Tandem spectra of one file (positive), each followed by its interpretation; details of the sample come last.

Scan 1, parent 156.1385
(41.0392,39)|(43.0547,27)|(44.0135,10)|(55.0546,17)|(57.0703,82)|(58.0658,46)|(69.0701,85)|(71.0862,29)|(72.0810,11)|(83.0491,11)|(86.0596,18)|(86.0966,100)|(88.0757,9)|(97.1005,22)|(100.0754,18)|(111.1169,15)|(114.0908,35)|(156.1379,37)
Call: Ion C9H18NO+, likely [M+H]+ of C9H17NO; structure open.
Peak assignments: 41.0392 = C3H5+ loss of C6H13NO; 43.0547 = C3H7+ loss of C6H11NO; 44.0135 = CH2NO+ loss of C8H16; 55.0546 = C4H7+ loss of C5H11NO; 57.0703 = C4H9+ loss of C5H9NO; 58.0658 = C3H8N+ loss of C6H10O; 69.0701 = C5H9+ loss of C4H9NO; 71.0862 = C5H11+ loss of C4H7NO; 72.0810 = C4H10N+ loss of C5H8O; 83.0491 = C5H7O+ loss of C4H11N; 86.0596 = C4H8NO+ loss of C5H10; 86.0966 = C5H12N+ loss of C4H6O; 88.0757 = C4H10NO+ loss of C5H8; 97.1005 = C7H13+ loss of C2H5NO; 100.0754 = C5H10NO+ loss of C4H8; 111.1169 = C8H15+ loss of CH3NO; 114.0908 = C6H12NO+ loss of C3H6; 156.1379 = C9H18NO+ (precursor)

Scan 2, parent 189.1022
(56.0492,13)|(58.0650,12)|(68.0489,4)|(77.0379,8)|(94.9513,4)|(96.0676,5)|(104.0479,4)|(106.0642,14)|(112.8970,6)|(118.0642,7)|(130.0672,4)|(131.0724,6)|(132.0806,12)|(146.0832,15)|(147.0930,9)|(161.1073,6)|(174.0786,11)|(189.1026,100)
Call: C11H12N2O, seen as [M+H]+; assigned to Antipyrine, Cc1cc(=O)n(-c2ccccc2)n1C.
Peak assignments: 56.0492 = C3H6N+ loss of C8H7NO; 58.0650 = C3H8N+ loss of C8H5NO; 68.0489 = C4H6N+ loss of C7H7NO; 77.0379 = C6H5+ phenyl; 106.0642 = C7H8N+ loss of C4H5NO; 118.0642 = C8H8N+ loss of C3H5NO; 131.0724 = C9H9N+•; 132.0806 = C9H10N+ loss of C2H3NO; 146.0832 = C9H10N2+•; 161.1073 = C10H13N2+ loss of CO; 174.0786 = C10H10N2O+•; 189.1026 = C11H13N2O+ (precursor)
Ranked candidates for C11H12N2O [M+H]+: 92% Antipyrine, Cc1cc(=O)n(-c2ccccc2)n1C; 8% not listed

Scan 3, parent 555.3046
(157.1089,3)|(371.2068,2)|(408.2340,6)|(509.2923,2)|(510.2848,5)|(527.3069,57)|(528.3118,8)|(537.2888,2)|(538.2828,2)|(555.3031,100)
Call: Ion C27H39N8O5+, likely [M+H]+ of C27H38N8O5; structure open.
Peak assignments: 157.1089 = C6H13N4O+; 408.2340 = C18H30N7O4+ loss of C9H9NO; 527.3069 = C26H39N8O4+ loss of CO; 555.3031 = C27H39N8O5+ (precursor)
Ranked candidates for C27H38N8O5 [M+H]+: 7% N=C(N)NCCCC1NC(=O)C(Cc2ccccc2)NC(=O)CNC(=O)C2CCCN2C(=O)C2CCCN2C1=O (in silico); 5% N=C(N)NCCCC1NC(=O)C2CCCN2C(=O)C(Cc2ccccc2)NC(=O)CNC(=O)C2CCCN2C1=O (in silico); 3% N=C(N)NCCCC1NC(=O)C2CCCN2C(=O)CNC(=O)C2CCCN2C(=O)C(Cc2ccccc2)NC1=O (in silico); 85% not listed

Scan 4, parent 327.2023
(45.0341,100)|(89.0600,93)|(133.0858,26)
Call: C14H30O8, seen as [M+H]+; assigned to heptaethylene glycol, OCCOCCOCCOCCOCCOCCOCCO. Class: Organooxygen compounds.
Peak assignments: 45.0341 = C2H5O+; 89.0600 = C4H9O2+ (piece *CCOCCO); 133.0858 = C6H13O3+ (piece *CCOCCOCCO)
Ranked candidates for C14H30O8 [M+H]+: 92% heptaethylene glycol, OCCOCCOCCOCCOCCOCCOCCO; 8% not listed

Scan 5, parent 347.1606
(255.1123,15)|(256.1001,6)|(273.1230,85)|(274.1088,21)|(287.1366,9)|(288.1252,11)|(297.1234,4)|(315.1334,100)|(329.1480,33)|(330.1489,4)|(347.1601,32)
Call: Ion formula C18H23N2O5+; adduct and structure open.
Peak assignments: 255.1123 = C15H15N2O2+ loss of C3H8O3; 273.1230 = C15H17N2O3+ loss of C3H6O2; 274.1088 = C18H14N2O+•; 315.1334 = C17H19N2O4+ loss of CH4O; 329.1480 = C18H21N2O4+ loss of H2O; 347.1601 = C18H23N2O5+ (precursor)

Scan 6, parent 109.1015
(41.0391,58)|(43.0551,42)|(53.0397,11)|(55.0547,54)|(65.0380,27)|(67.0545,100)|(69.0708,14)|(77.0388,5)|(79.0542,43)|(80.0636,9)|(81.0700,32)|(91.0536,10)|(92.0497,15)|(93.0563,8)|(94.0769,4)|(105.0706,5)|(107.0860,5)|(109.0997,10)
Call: Ion formula C8H13+; adduct and structure open.
Peak assignments: 41.0391 = C3H5+ loss of C5H8; 43.0551 = C3H7+ loss of C5H6; 55.0547 = C4H7+ loss of C4H6; 65.0380 = C5H5+ loss of C3H8; 67.0545 = C5H7+ loss of C3H6; 79.0542 = C6H7+ loss of C2H6; 81.0700 = C6H9+ loss of C2H4

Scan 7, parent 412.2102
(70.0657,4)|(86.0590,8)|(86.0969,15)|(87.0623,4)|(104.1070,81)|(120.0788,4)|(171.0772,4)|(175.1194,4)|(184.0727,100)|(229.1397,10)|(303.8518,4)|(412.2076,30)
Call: Ion C17H35NO8P+, likely [M+H]+ of C17H34NO8P; structure open.
Peak assignments: 86.0590 = C4H8NO+; 86.0969 = C5H12N+; 104.1070 = C5H14NO+; 171.0772 = C5H16O4P+; 184.0727 = C5H15NO4P+; 412.2076 = C17H35NO8P+ (precursor)

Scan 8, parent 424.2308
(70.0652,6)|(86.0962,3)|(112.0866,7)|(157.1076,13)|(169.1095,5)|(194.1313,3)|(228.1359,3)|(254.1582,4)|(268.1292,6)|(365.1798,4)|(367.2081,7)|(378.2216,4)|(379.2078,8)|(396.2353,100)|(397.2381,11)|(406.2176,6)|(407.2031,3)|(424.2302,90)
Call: Ion C18H30N7O5+, likely [M+H]+ of C18H29N7O5; structure open. Class: Carboxylic acids and derivatives.
Peak assignments: 70.0652 = C4H8N+; 112.0866 = C5H10N3+; 157.1076 = C6H13N4O+; 268.1292 = C12H18N3O4+ loss of C6H12N4O; 367.2081 = C16H27N6O4+ loss of C2H3NO; 379.2078 = C17H27N6O4+ loss of CH3NO; 396.2353 = C17H30N7O4+ loss of CO; 424.2302 = C18H30N7O5+ (precursor)
Ranked candidates for C18H29N7O5 [M+H]+: 18% N=C(N)NCCCC1NC(=O)C2CCCN2C(=O)C2CC(O)CN2C(=O)CNC1=O (in silico); 4% N=C(N)NCCCC1NC(=O)C2CC(O)CN2C(=O)CNC(=O)C2CCCN2C1=O (in silico); 78% not listed

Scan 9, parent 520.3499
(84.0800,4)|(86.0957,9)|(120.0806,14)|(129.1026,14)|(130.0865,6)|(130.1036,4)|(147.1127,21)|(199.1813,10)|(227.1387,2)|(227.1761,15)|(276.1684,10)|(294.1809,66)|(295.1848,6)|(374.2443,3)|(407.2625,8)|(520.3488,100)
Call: Ion C27H46N5O5+, likely [M+H]+ of C27H45N5O5; structure open.
Peak assignments: 84.0800 = C5H10N+; 86.0957 = C5H12N+; 120.0806 = C8H10N+; 129.1026 = C6H13N2O+; 130.0865 = C6H12NO2+; 147.1127 = C6H15N2O2+; 227.1761 = C12H23N2O2+; 294.1809 = C15H24N3O3+; 374.2443 = C21H32N3O3+ loss of C6H14N2O2; 520.3488 = C27H46N5O5+ (precursor)
Ranked candidates for C27H45N5O5 [M+H]+: 5% CCCCC(N)C(=O)NC(CC(C)C)C(=O)NC(Cc1ccccc1)C(=O)NC(CCCCN)C(=O)O; 5% CCC(C)C(N)C(=O)NC(CC(C)C)C(=O)NC(Cc1ccccc1)C(=O)NC(CCCCN)C(=O)O (in silico); 3% CCC(C)C(N)C(=O)NC(C(=O)NC(Cc1ccccc1)C(=O)NC(CCCCN)C(=O)O)C(C)CC (in silico); 3% CC(C)CC(N)C(=O)NC(CC(C)C)C(=O)NC(Cc1ccccc1)C(=O)NC(CCCCN)C(=O)O (in silico); 3% CCC(C)C(NC(=O)C(N)CC(C)C)C(=O)NC(Cc1ccccc1)C(=O)NC(CCCCN)C(=O)O (in silico); 81% not listed

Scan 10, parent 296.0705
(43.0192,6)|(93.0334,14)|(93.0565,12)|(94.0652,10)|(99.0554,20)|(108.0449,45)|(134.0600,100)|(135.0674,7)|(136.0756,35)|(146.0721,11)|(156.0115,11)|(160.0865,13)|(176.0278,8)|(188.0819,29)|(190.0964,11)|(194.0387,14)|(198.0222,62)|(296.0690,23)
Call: Putatively Acetyl-sulfamethoxazole (C12H13N3O4S, [M+H]+): CC(=O)Nc1ccc(S(=O)(=O)Nc2cc(C)on2)cc1.
Peak assignments: 93.0334 = C6H5O+; 93.0565 = C6H7N+•; 94.0652 = C6H8N+; 99.0554 = C4H7N2O+ (piece *Nc1cc(C)on1); 108.0449 = C6H6NO+ loss of C6H8N2O3S; 134.0600 = C8H8NO+ (piece *c1ccc(NC(C)=O)cc1); 136.0756 = C8H10NO+ (piece *c1ccc(NC(C)=O)cc1); 156.0115 = C6H6NO2S+ loss of C6H8N2O2; 160.0865 = C9H10N3+ loss of C3H4O4S; 176.0278 = C8H6N3S+ loss of C4H8O4; 188.0819 = C10H10N3O+ loss of C2H4O3S; 190.0964 = C10H12N3O+ loss of C2H2O3S; 194.0387 = C8H8N3OS+ loss of C4H6O3; 198.0222 = C8H8NO3S+ (piece *S(=O)(=O)c1ccc(NC(C)=O)cc1); 296.0690 = C12H14N3O4S+ (precursor)

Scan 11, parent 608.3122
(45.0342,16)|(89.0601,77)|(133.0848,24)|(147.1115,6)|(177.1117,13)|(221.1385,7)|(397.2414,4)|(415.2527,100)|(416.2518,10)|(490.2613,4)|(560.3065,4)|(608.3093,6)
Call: Ion C24H50NO16+, likely [M+NH4]+ of C24H46O16; structure open.
Peak assignments: 45.0342 = C2H5O+; 89.0601 = C4H9O2+; 133.0848 = C6H13O3+; 177.1117 = C8H17O4+; 221.1385 = C10H21O5+; 415.2527 = C18H39O10+ loss of C6H11NO6; 608.3093 = C24H50NO16+ (precursor)
Ranked candidates for C24H46O16 [M+NH4]+: 18% O=C(O)C1OC(OCCOCCOCCOCCOCCOCCOCCOCCOCCO)C(O)C(O)C1O (in silico); 82% not listed

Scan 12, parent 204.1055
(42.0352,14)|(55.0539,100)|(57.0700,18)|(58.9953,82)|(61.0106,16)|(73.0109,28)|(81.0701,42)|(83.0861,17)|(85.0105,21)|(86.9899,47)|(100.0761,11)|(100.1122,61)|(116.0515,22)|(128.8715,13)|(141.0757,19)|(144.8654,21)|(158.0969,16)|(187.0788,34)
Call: Ion C9H18NO2S+, likely [M+H]+ of C9H17NO2S; structure open. Class: Carboxylic acids and derivatives.
Peak assignments: 55.0539 = C4H7+ loss of C5H11NO2S; 57.0700 = C4H9+ loss of C5H9NO2S; 58.9953 = C2H3S+ loss of C7H15NO2; 61.0106 = C2H5S+ loss of C7H13NO2; 73.0109 = C3H5S+ loss of C6H13NO2; 81.0701 = C6H9+ loss of C3H9NO2S; 83.0861 = C6H11+ loss of C3H7NO2S; 85.0105 = C4H5S+ loss of C5H13NO2; 86.9899 = C3H3OS+ loss of C6H15NO; 100.0761 = C5H10NO+ loss of C4H8OS; 100.1122 = C6H14N+ loss of C3H4O2S; 187.0788 = C9H15O2S+ loss of NH3
Ranked candidates for C9H17NO2S [M+H]+: 27% 2-pentyl-1,3-thiazolidine-4-carboxylic acid, CCCCCC1NC(C(=O)O)CS1; 12% 2-pentan-2-yl-1,3-thiazolidine-4-carboxylic acid, CCCC(C)C1NC(C(=O)O)CS1; 4% CC(C)CCC1NC(C(=O)O)CS1 (in silico); 3% CCC(C)CC1NC(C(=O)O)CS1 (in silico); 54% not listed

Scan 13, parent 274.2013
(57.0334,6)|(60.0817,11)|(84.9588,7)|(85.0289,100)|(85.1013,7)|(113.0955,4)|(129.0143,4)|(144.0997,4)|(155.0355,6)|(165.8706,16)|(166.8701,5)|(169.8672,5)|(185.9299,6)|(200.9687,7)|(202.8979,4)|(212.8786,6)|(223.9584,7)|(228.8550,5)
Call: Ion formula C14H28NO4+; adduct and structure open.
Peak assignments: 57.0334 = C3H5O+; 85.0289 = C4H5O2+ loss of C10H23NO2; 85.1013 = C6H13+ loss of C8H15NO4

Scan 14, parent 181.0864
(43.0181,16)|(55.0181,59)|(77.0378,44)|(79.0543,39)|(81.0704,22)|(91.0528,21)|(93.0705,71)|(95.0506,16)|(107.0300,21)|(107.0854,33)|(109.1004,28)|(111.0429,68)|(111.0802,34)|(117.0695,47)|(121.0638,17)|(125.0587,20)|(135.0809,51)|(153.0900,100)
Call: Ion formula C10H13O3+; adduct and structure open.
Peak assignments: 43.0181 = C2H3O+ loss of C8H10O2; 55.0181 = C3H3O+ loss of C7H10O2; 77.0378 = C6H5+ loss of C4H8O3; 79.0543 = C6H7+ loss of C4H6O3; 81.0704 = C6H9+ loss of C4H4O3; 93.0705 = C7H9+ loss of C3H4O3; 107.0854 = C8H11+ loss of C2H2O3; 109.1004 = C8H13+ loss of C2O3; 111.0429 = C6H7O2+ loss of C4H6O; 111.0802 = C7H11O+ loss of C3H2O2; 117.0695 = C9H9+ loss of CH2O2 + H2O; 121.0638 = C8H9O+ loss of C2H4O2; 125.0587 = C7H9O2+ loss of C3H4O; 135.0809 = C9H11O+ loss of CH2O2; 153.0900 = C9H13O2+ loss of CO

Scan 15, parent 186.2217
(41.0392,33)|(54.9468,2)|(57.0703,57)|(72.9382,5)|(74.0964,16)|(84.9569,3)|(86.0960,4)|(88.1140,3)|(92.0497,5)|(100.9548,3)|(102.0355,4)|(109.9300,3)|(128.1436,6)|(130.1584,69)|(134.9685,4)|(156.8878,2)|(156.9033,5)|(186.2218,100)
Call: Ion formula C12H28N+; adduct and structure open. Class: Organonitrogen compounds.
Peak assignments: 41.0392 = C3H5+ loss of C9H23N; 57.0703 = C4H9+ loss of C8H19N; 74.0964 = C4H12N+ loss of C8H16; 86.0960 = C5H12N+ loss of C7H16; 128.1436 = C8H18N+ loss of C4H10; 130.1584 = C8H20N+ loss of C4H8; 186.2218 = C12H28N+ (precursor)

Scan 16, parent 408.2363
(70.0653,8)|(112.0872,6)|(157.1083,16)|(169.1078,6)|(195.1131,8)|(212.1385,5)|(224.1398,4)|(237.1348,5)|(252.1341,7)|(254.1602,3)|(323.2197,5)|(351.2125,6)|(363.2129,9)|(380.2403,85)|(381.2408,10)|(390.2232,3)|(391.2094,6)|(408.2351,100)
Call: Ion C18H30N7O4+, likely [M+H]+ of C18H29N7O4; structure open.
Peak assignments: 70.0653 = C4H8N+; 112.0872 = C5H10N3+; 157.1083 = C6H13N4O+; 169.1078 = C7H13N4O+; 195.1131 = C10H15N2O2+; 212.1385 = C10H18N3O2+ loss of C8H12N4O2; 224.1398 = C11H18N3O2+ loss of C7H12N4O2; 237.1348 = C11H17N4O2+ loss of C7H13N3O2; 252.1341 = C12H18N3O3+ loss of C6H12N4O; 254.1602 = C11H20N5O2+ loss of C7H10N2O2; 351.2125 = C16H27N6O3+ loss of C2H3NO; 363.2129 = C17H27N6O3+ loss of CH3NO; 380.2403 = C17H30N7O3+ loss of CO; 390.2232 = C18H28N7O3+ loss of H2O; 391.2094 = C18H27N6O4+ loss of NH3; 408.2351 = C18H30N7O4+ (precursor)
Ranked candidates for C18H29N7O4 [M+H]+: 14% N=C(N)NCCCC1NC(=O)C2CCCN2C(=O)C2CCCN2C(=O)CNC1=O (in silico); 5% N=C(N)NCCCC1NC(=O)CNC(=O)C2CCCN2C(=O)C2CCCN2C1=O (in silico); 81% not listed

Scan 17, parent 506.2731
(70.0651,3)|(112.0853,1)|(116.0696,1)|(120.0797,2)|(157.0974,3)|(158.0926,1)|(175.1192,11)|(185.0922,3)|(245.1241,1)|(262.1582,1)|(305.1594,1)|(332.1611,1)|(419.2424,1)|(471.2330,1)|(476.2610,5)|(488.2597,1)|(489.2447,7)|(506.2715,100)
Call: Ion C23H36N7O6+, likely [M+H]+ of C23H35N7O6; structure open.
Peak assignments: 70.0651 = C4H8N+; 116.0696 = C5H10NO2+; 120.0797 = C8H10N+; 157.0974 = C7H13N2O2+; 158.0926 = C6H12N3O2+; 175.1192 = C6H15N4O2+; 185.0922 = C8H13N2O3+; 245.1241 = C9H17N4O4+; 262.1582 = C19H20N+; 332.1611 = C17H22N3O4+ loss of C6H14N4O2; 471.2330 = C23H31N6O5+ loss of H2O + NH3; 476.2610 = C22H34N7O5+ loss of CH2O; 488.2597 = C23H34N7O5+ loss of H2O; 489.2447 = C23H33N6O6+ loss of NH3; 506.2715 = C23H36N7O6+ (precursor)
Ranked candidates for C23H35N7O6 [M+H]+: 18% N=C(N)NCCCC(NC(=O)C(Cc1ccccc1)NC(=O)C1CCCN1C(=O)C(N)CO)C(=O)O (in silico); 82% not listed

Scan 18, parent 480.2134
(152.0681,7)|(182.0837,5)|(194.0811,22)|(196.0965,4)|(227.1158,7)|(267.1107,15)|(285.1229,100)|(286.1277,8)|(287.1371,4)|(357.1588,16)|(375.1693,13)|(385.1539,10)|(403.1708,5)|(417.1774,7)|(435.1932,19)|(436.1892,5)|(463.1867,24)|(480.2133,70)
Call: Ion C26H30N3O6+, likely [M+H]+ of C26H29N3O6; structure open. Class: Tetrapyrroles and derivatives.
Peak assignments: 194.0811 = C10H12NO3+; 267.1107 = C13H17NO5+•; 285.1229 = C16H17N2O3+ loss of C10H13NO3; 357.1588 = C23H21N2O2+ loss of C3H9NO4; 375.1693 = C23H23N2O3+ loss of C3H7NO3; 385.1539 = C24H21N2O3+ loss of C2H9NO3; 463.1867 = C26H27N2O6+ loss of NH3; 480.2133 = C26H30N3O6+ (precursor)
Ranked candidates for C26H29N3O6 [M+H]+: 11% C=CC1=C(C)C(=Cc2[nH]c(Cc3[nH]c(C=O)c(C)c3CCC(=O)O)c(CCC(=O)O)c2C)NC1=O; 9% C=CC1=C(C)C(=O)NC1=Cc1[nH]c(Cc2[nH]c(C=O)c(C)c2CCC(=O)O)c(CCC(=O)O)c1C; 80% not listed

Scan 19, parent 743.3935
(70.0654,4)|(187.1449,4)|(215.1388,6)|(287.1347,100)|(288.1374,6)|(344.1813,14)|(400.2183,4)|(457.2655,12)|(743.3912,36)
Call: Ion C32H55N8O12+, likely [M+H]+ of C32H54N8O12; structure open.
Peak assignments: 70.0654 = C4H8N+; 215.1388 = C10H19N2O3+; 287.1347 = C11H19N4O5+; 743.3912 = C32H55N8O12+ (precursor)

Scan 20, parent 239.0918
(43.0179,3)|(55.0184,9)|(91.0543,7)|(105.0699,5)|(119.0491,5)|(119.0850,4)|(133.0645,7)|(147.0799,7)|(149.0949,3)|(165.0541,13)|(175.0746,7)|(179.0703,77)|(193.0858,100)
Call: Ion C12H15O5+, likely [M+H]+ of C12H14O5; structure open.
Peak assignments: 55.0184 = C3H3O+ loss of C9H12O4; 91.0543 = C7H7+ loss of C5H8O5; 105.0699 = C8H9+ loss of C4H6O5; 119.0491 = C8H7O+ loss of C4H8O4; 119.0850 = C9H11+ loss of C3H4O5; 133.0645 = C9H9O+ loss of C3H6O4; 147.0799 = C10H11O+ loss of C2H4O4; 165.0541 = C9H9O3+ loss of C3H6O2; 175.0746 = C11H11O2+ loss of CH2O2 + H2O; 179.0703 = C10H11O3+ loss of C2H4O2; 193.0858 = C11H13O3+ loss of CH2O2
Ranked candidates for C12H14O5 [M+H]+: 40% 3-carboxy-4-methyl-5-propylene-2-furanpropanoic acid, CC=Cc1oc(CCC(=O)O)c(C(=O)O)c1C; 5% 3,4-dimethyl-5-carboxyethyl-2-furanacrylic acid, Cc1c(C=CC(=O)O)oc(CCC(=O)O)c1C; 55% not listed

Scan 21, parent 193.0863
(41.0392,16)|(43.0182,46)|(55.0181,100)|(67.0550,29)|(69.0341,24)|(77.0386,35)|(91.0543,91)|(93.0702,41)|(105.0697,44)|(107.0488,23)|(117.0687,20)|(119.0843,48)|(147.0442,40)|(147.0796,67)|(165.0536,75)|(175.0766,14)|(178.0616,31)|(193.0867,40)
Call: Ion formula C11H13O3+; adduct and structure open.
Peak assignments: 41.0392 = C3H5+ loss of C8H8O3; 43.0182 = C2H3O+ loss of C9H10O2; 55.0181 = C3H3O+ loss of C8H10O2; 67.0550 = C5H7+ loss of C6H6O3; 69.0341 = C4H5O+ loss of C7H8O2; 77.0386 = C6H5+ loss of C5H8O3; 91.0543 = C7H7+ loss of C4H6O3; 93.0702 = C7H9+ loss of C4H4O3; 105.0697 = C8H9+ loss of C3H4O3; 107.0488 = C7H7O+ loss of C4H6O2; 147.0442 = C9H7O2+ loss of C2H6O; 147.0796 = C10H11O+ loss of CH2O2; 165.0536 = C9H9O3+ loss of C2H4; 178.0616 = C10H10O3+•; 193.0867 = C11H13O3+ (precursor)

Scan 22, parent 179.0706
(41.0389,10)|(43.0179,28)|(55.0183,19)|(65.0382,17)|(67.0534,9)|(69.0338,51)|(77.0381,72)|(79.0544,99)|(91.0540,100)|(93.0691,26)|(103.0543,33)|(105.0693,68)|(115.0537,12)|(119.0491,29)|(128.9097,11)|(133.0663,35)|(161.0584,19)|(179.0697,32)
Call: Ion C10H11O3+, likely [M+H]+ of C10H10O3; structure open.
Peak assignments: 41.0389 = C3H5+ loss of C7H6O3; 43.0179 = C2H3O+ loss of C8H8O2; 55.0183 = C3H3O+ loss of C7H8O2; 65.0382 = C5H5+ loss of C5H6O3; 67.0534 = C5H7+ loss of C5H4O3; 69.0338 = C4H5O+ loss of C6H6O2; 77.0381 = C6H5+ loss of C4H6O3; 79.0544 = C6H7+ loss of C4H4O3; 91.0540 = C7H7+ loss of C3H4O3; 93.0691 = C7H9+ loss of C3H2O3; 103.0543 = C8H7+ loss of C2H4O3; 105.0693 = C8H9+ loss of C2H2O3; 115.0537 = C9H7+ loss of CH2O2 + H2O; 119.0491 = C8H7O+ loss of C2H4O2; 179.0697 = C10H11O3+ (precursor)

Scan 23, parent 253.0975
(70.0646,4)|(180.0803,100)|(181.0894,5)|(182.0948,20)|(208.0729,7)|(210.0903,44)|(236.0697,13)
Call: Level 2: Carbamazepine-10,11-epoxide | C15H12N2O2 | [M+H]+ | NC(=O)N1c2ccccc2C2OC2c2ccccc21 The isomer 2-Hydroxycarbamazepine (NC(=O)N1c2ccccc2C=Cc2cc(O)ccc21) fits about as well. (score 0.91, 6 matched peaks).
Peak assignments: 180.0803 = C13H10N+ loss of C2H3NO2; 210.0903 = C14H12NO+ loss of HNCO; 236.0697 = C15H10NO2+ loss of NH3

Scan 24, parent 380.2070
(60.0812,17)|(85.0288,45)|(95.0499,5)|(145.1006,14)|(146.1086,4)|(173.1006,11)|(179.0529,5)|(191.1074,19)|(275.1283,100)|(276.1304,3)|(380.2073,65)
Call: Ion C20H30NO6+, likely [M+H]+ of C20H29NO6; structure open.
Peak assignments: 60.0812 = C3H10N+; 85.0288 = C4H5O2+; 95.0499 = C6H7O+; 145.1006 = C11H13+; 191.1074 = C12H15O2+ loss of C8H15NO4; 275.1283 = C16H19O4+ loss of C4H11NO2; 380.2073 = C20H30NO6+ (precursor)
Ranked candidates for C20H29NO6 [M+H]+: 12% CC(Cc1ccc(C(C)C(=O)O)cc1)C(=O)OC(CC(=O)[O-])C[N+](C)(C)C (in silico); 6% CC(Cc1ccc(C(C)C(=O)OC(CC(=O)[O-])C[N+](C)(C)C)cc1)C(=O)O (in silico); 82% not listed

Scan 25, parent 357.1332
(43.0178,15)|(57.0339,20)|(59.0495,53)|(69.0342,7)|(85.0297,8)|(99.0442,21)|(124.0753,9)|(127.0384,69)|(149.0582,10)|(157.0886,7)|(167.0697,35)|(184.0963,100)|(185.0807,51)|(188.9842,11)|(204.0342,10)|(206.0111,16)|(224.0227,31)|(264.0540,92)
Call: topiramate, C12H21NO8S, [M+NH4]+, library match (level 2). SMILES CC1(C)OC2COC3(COS(N)(=O)=O)OC(C)(C)OC3C2O1 A positional isomer or stereoisomer could give the same spectrum.
Peak assignments: 57.0339 = C3H5O+; 59.0495 = C3H7O+; 69.0342 = C4H5O+; 99.0442 = C5H7O2+; 124.0753 = C7H10NO+; 127.0384 = C6H7O3+; 167.0697 = C9H11O3+ loss of C3H14N2O5S; 184.0963 = C9H14NO3+ loss of C3H11NO5S; 185.0807 = C9H13O4+ loss of C3H12N2O4S; 188.9842 = C6H5O5S+ loss of C6H20N2O3; 224.0227 = C6H10NO6S+ loss of C6H15NO2; 264.0540 = C9H14NO6S+ loss of C3H11NO2

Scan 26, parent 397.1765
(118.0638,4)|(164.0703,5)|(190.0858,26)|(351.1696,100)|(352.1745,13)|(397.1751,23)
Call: Level 3: C22H24N2O5 | [M+H]+ | Benazeprilat or isomer | O=C(O)CN1C(=O)C(NC(CCc2ccccc2)C(=O)O)CCc2ccccc21. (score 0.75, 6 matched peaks).
Peak assignments: 164.0703 = C9H10NO2+; 190.0858 = C11H12NO2+; 351.1696 = C21H23N2O3+ loss of CH2O2; 397.1751 = C22H25N2O5+ (precursor)

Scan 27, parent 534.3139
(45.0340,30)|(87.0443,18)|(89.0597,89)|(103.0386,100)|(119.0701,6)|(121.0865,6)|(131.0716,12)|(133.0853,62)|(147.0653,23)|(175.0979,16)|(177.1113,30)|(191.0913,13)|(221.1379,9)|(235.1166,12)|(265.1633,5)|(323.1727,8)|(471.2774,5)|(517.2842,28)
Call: Ion C22H48NO13+; neutral C22H44O13, RDBE 1; structure open.
Peak assignments: 45.0340 = C2H5O+; 87.0443 = C4H7O2+; 89.0597 = C4H9O2+; 103.0386 = C4H7O3+; 119.0701 = C5H11O3+; 121.0865 = C5H13O3+; 133.0853 = C6H13O3+; 147.0653 = C6H11O4+; 177.1113 = C8H17O4+; 191.0913 = C8H15O5+; 221.1379 = C10H21O5+; 235.1166 = C10H19O6+; 265.1633 = C12H25O6+; 517.2842 = C22H45O13+ loss of NH3

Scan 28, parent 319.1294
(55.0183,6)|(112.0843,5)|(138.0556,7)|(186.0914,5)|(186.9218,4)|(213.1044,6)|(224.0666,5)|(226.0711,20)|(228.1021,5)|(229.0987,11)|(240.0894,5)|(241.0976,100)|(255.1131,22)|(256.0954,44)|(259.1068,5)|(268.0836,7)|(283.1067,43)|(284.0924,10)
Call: Ion C16H19N2O5+, likely [M+H]+ of C16H18N2O5; structure open.
Peak assignments: 55.0183 = C3H3O+; 138.0556 = C7H8NO2+ loss of C9H11NO3; 186.0914 = C12H12NO+ loss of C4H7NO4; 226.0711 = C10H12NO5+ loss of C6H7N; 228.1021 = C14H14NO2+ loss of C2H5NO3; 241.0976 = C14H13N2O2+ loss of C2H6O3; 255.1131 = C15H15N2O2+ loss of CH2O2 + H2O; 259.1068 = C14H15N2O3+ loss of C2H4O2; 283.1067 = C16H15N2O3+ loss of 2 H2O; 284.0924 = C16H14NO4+ loss of H2O + NH3
Ranked candidates for C16H18N2O5 [M+H]+: 19% C=CC1=C(C)C(=O)NC1(O)C=C1NC(=O)C(CCC(=O)O)=C1C; 8% C=CC1=C(C)C(=O)NC1=CC1(O)NC(=O)C(CCC(=O)O)=C1C; 6% C=CC1=C(C)C(O)(C=C2NC(=O)C(CCC(=O)O)=C2C)NC1=O; 67% not listed

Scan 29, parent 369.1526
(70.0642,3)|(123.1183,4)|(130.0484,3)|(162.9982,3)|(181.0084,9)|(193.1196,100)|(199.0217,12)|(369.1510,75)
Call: Ion C16H26NaO8+, likely [M+Na]+ of C16H26O8; structure open.
Peak assignments: 193.1196 = C10H18NaO2+ loss of C6H8O6; 199.0217 = C6H8NaO6+ loss of C10H18O2; 369.1510 = C16H26NaO8+ (precursor)

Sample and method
Organism or sample type: Homo sapiens
Instrument: 6545 Q-TOF LC/MS
Dose: 15 uL injection
Data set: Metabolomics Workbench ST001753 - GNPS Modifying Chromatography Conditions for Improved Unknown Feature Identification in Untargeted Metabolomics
Keywords: GNPS
